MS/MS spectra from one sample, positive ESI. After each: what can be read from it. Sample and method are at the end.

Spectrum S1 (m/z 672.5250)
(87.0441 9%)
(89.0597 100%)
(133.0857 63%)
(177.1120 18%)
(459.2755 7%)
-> C34H74NO11+; most likely C34H70O11 as [M+NH4]+. No structure assigned. Likely class: Organooxygen compounds. Eluted at 7.7 min.
Possible structures for C34H70O11 [M+NH4]+ (probability): CCCCCCCCCCCCCCOCCOCCOCCOCCOCCOCCOCCOCCOCCOCCO (0.28); CCCCCCCCCCCCC(C)OCCOCCOCCOCCOCCOCCOCCOCCOCCOCCO (in silico) (0.05); something else (0.67)

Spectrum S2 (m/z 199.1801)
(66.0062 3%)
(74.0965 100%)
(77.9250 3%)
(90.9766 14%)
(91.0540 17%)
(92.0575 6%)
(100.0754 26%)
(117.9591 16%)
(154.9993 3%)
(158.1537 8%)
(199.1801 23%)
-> Fragment formulas: 158.1537 C9H20NO+, 100.0754 C5H10NO+, 91.0540 C7H7+, 74.0965 C4H12N+. C11H23N2O+; most likely C11H22N2O as [M+H]+. No structure assigned. Likely class: Organic carbonic acids and derivatives. Eluted at 8.9 min.
Possible structures for C11H22N2O [M+H]+ (probability): 3-cyclohexyl-1,1-diethylurea, CCN(CC)C(=O)NC1CCCCC1 (0.38); something else (0.62)

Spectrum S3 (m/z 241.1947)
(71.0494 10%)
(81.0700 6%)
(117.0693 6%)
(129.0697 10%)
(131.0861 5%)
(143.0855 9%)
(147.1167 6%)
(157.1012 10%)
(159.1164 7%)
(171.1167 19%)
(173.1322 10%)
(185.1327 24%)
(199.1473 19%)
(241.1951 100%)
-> Ion formula probably C18H25+. Eluted at 7.6 min.

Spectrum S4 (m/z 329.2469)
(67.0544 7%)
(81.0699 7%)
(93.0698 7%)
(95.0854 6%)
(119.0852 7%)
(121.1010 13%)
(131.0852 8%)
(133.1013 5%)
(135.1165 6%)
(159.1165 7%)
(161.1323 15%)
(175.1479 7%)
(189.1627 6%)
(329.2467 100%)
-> Fragment formulas: 161.1323 C12H17+, 131.0852 C10H11+, 121.1010 C9H13+, 119.0852 C9H11+, 93.0698 C7H9+, 67.0544 C5H7+. Ion formula C22H33O2+; adduct and structure open. Eluted at 7.8 min.

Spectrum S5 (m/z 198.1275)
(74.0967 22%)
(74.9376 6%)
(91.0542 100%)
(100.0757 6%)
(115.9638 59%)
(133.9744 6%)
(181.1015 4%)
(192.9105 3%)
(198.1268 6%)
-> Ion formula C14H16N+; adduct and structure open. Likely class: Benzene and substituted derivatives. Eluted at 8.5 min.

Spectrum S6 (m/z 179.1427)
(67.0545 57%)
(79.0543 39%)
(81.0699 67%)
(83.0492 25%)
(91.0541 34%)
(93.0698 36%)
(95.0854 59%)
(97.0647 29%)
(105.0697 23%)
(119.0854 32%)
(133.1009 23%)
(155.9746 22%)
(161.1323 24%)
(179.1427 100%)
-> Ion formula C12H19O+; adduct and structure open. Eluted at 7.5 min.

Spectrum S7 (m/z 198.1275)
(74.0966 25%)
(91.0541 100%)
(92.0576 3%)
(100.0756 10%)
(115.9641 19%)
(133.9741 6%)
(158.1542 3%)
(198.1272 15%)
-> Ion formula C14H16N+; adduct and structure open. Likely class: Benzene and substituted derivatives. Eluted at 9.0 min.

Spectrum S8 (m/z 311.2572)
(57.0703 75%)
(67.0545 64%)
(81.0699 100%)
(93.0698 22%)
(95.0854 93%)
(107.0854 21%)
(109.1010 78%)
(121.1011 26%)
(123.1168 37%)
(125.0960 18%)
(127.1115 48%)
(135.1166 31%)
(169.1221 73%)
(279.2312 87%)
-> Ion formula C19H35O3+; adduct and structure open. Likely class: Fatty Acyls. Eluted at 7.8 min.

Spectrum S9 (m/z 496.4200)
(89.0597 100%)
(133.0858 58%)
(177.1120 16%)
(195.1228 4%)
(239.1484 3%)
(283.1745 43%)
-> C26H58NO7+; most likely C26H54O7 as [M+NH4]+. No structure assigned. Likely class: Organooxygen compounds. Eluted at 7.8 min.
Possible structures for C26H54O7 [M+NH4]+ (probability): 3,6,9,12,15,18-Hexaoxadotriacontan-1-ol, CCCCCCCCCCCCCCOCCOCCOCCOCCOCCOCCO (0.30); CCCCCCCCCCCCC(C)OCCOCCOCCOCCOCCOCCO (in silico) (0.07); something else (0.63)

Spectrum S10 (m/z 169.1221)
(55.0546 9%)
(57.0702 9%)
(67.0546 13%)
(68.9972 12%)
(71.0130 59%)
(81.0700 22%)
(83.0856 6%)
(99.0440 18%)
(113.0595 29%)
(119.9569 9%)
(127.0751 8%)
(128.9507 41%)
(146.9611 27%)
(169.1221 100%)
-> Peaks explained: 113.0595 C6H9O2+, 81.0700 C6H9+, 71.0130 C3H3O2+. C10H17O2+; most likely C10H16O2 as [M+H]+. No structure assigned. Eluted at 8.1 min.
Possible structures for C10H16O2 [M+H]+ (probability): dec-1-ene-1,3-dione, CCCCCCCC(=O)C=C=O (0.21); 4-heptyloxet-2-one, CCCCCCCC1=CC(=O)O1 (0.04); 3-octylideneoxiran-2-one, CCCCCCCC=C1OC1=O (0.03); something else (0.72)

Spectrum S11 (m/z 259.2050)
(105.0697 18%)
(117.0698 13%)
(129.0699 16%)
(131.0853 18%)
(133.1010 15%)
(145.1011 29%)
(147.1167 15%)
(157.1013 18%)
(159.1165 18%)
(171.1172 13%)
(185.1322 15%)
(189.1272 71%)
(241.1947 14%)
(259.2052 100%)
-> Ion formula C18H27O+; adduct and structure open. Eluted at 7.5 min.

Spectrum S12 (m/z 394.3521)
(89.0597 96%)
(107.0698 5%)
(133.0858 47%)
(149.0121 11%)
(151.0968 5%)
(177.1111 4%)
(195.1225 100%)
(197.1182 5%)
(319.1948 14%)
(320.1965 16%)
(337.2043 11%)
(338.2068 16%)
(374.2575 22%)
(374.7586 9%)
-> Ion formula C21H48NO5+; adduct and structure open. This ion alone may not settle the call. Eluted at 7.4 min.

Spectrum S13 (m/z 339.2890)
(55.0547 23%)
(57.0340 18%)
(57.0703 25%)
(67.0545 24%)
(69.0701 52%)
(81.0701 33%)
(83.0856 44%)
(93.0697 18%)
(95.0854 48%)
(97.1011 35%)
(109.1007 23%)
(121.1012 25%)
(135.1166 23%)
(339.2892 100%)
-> Fragments: 97.1011 C7H13+, 95.0854 C7H11+, 83.0856 C6H11+, 69.0701 C5H9+. Ion formula C21H39O3+; adduct and structure open. Likely class: Glycerolipids. Eluted at 7.8 min.

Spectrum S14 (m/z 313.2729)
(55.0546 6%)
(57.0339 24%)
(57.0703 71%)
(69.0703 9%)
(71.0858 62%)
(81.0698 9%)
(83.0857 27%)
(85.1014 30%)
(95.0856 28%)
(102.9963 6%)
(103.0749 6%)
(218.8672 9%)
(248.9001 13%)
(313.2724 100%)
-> Ion formula C19H37O3+; adduct and structure open. Likely class: Glycerolipids. Eluted at 7.6 min.

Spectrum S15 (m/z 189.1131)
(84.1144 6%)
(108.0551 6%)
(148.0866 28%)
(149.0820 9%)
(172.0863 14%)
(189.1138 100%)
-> Ion formula C10H13N4+; adduct and structure open. Eluted at 8.3 min.

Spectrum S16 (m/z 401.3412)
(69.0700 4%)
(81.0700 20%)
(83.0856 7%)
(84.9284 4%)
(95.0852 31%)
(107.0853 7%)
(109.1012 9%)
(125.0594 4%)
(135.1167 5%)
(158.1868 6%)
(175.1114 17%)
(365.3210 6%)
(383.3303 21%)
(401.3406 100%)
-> Main product ions: 383.3303 C27H43O+, 95.0852 C7H11+. Ion formula C27H45O2+; adduct and structure open. Likely class: Steroids and steroid derivatives. Eluted at 8.8 min.

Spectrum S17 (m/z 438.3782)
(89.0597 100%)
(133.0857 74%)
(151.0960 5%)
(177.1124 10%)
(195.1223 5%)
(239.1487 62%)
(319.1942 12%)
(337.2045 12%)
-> Peaks explained: 239.1487 C10H23O6+, 195.1223 C8H19O5+, 151.0960 C6H15O4+. C23H52NO6+; most likely C23H48O6 as [M+NH4]+. No structure assigned. Likely class: Organooxygen compounds. Eluted at 7.4 min.
Possible structures for C23H48O6 [M+NH4]+ (probability): 2-[2-[2-[2-(2-tridecoxyethoxy)ethoxy]ethoxy]ethoxy]ethanol, CCCCCCCCCCCCCOCCOCCOCCOCCOCCO (0.14); CCCCCCCCCCCC(C)OCCOCCOCCOCCOCCO (in silico) (0.09); CCCCCCCC(CCCCC)OCCOCCOCCOCCOCCO (0.03); something else (0.74)

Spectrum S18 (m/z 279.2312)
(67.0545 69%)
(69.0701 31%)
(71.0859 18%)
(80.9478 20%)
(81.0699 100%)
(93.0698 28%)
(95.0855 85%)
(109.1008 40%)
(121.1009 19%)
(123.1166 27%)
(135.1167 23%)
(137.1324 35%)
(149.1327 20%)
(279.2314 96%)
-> Ion formula C18H31O2+; adduct and structure open. Likely class: Fatty Acyls. Eluted at 8.0 min.

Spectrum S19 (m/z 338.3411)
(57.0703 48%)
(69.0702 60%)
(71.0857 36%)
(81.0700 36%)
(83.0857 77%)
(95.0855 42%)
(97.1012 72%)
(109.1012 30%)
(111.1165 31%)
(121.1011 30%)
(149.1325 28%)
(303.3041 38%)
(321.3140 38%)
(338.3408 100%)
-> FA 22:1 amide, C22H43NO, [M+H]+ (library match). Class: fatty acid amide. Eluted at 7.7 min.

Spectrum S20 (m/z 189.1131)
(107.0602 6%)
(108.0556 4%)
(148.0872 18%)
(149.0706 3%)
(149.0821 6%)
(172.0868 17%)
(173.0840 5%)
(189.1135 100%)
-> Ion formula C10H13N4+; adduct and structure open. Eluted at 8.9 min.

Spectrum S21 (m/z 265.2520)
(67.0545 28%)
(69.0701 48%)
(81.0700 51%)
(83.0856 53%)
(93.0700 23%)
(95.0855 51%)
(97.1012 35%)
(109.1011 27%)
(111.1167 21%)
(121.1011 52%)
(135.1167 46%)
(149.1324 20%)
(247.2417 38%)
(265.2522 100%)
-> Fragment formulas: 121.1011 C9H13+, 83.0856 C6H11+, 81.0700 C6H9+. Ion formula C18H33O+; adduct and structure open. Likely class: Fatty Acyls. Eluted at 7.8 min.

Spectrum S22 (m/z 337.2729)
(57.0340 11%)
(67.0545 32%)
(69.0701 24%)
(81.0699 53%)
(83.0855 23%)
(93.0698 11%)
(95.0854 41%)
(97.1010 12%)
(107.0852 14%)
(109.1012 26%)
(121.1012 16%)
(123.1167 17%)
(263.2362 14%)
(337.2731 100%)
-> Fragments: 109.1012 C8H13+, 95.0854 C7H11+, 83.0855 C6H11+, 81.0699 C6H9+, 69.0701 C5H9+, 67.0545 C5H7+. Ion formula C21H37O3+; adduct and structure open. Eluted at 7.5 min.

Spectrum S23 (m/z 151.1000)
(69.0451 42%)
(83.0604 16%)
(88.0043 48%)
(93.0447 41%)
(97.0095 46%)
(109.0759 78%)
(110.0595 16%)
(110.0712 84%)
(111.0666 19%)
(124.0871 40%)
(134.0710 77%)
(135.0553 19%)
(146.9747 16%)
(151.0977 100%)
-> Ion formula C7H11N4+; adduct and structure open. Eluted at 8.8 min.

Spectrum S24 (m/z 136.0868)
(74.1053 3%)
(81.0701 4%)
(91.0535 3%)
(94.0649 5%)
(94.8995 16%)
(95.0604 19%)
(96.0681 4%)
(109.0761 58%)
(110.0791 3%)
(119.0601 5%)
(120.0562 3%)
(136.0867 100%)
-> Ion formula C7H10N3+; adduct and structure open. Eluted at 8.6 min.

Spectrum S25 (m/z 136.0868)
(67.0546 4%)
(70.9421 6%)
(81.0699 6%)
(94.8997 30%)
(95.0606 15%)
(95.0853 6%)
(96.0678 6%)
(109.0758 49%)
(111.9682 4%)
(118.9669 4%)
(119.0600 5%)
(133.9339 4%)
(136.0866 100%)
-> Ion formula C7H10N3+; adduct and structure open. Eluted at 8.1 min.

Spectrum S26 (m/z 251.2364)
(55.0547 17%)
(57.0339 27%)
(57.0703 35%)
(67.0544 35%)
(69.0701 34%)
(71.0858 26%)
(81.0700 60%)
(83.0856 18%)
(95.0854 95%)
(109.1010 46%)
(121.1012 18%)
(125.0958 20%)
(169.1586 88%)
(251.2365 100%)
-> Ion formula C17H31O+; adduct and structure open. Likely class: Organooxygen compounds. Eluted at 7.8 min.

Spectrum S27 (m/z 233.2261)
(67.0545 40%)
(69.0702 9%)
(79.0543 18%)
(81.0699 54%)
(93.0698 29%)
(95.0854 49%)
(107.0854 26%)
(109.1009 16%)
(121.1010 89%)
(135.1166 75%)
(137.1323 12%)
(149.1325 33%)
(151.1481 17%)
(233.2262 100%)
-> Ion formula C17H29+; adduct and structure open. Eluted at 7.9 min.

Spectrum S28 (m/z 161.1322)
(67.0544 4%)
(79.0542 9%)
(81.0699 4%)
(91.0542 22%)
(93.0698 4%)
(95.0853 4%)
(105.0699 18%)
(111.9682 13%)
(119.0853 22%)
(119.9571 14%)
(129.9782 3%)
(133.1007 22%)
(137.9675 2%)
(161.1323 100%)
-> Peaks explained: 119.0853 C9H11+, 91.0542 C7H7+. Ion formula C12H17+; adduct and structure open. Eluted at 7.5 min.

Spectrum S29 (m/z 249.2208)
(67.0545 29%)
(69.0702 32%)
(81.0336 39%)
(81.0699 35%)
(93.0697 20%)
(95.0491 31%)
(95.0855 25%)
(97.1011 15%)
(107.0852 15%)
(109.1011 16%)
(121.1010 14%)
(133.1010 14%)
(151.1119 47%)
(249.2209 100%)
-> Fragments: 151.1119 C10H15O+, 81.0699 C6H9+, 81.0336 C5H5O+, 69.0702 C5H9+. Ion formula C17H29O+; adduct and structure open. Eluted at 7.6 min.

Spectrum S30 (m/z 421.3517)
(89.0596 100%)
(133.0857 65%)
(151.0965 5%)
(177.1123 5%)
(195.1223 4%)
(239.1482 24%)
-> C23H49O6+; most likely C23H48O6 as [M+H]+. No structure assigned. Likely class: Organooxygen compounds. Eluted at 7.4 min.
Possible structures for C23H48O6 [M+H]+ (probability): 2-[2-[2-[2-(2-tridecoxyethoxy)ethoxy]ethoxy]ethoxy]ethanol, CCCCCCCCCCCCCOCCOCCOCCOCCOCCO (0.16); CCCCCCCCCCCC(C)OCCOCCOCCOCCOCCO (in silico) (0.08); something else (0.76)

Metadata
Species: Mus musculus
MS platform: Q Exactive
Preparation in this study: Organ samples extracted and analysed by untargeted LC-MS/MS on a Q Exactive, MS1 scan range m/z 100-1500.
Sex: female
Material: heart
Study: ABX 3D Mouse Plates 22-28
Repository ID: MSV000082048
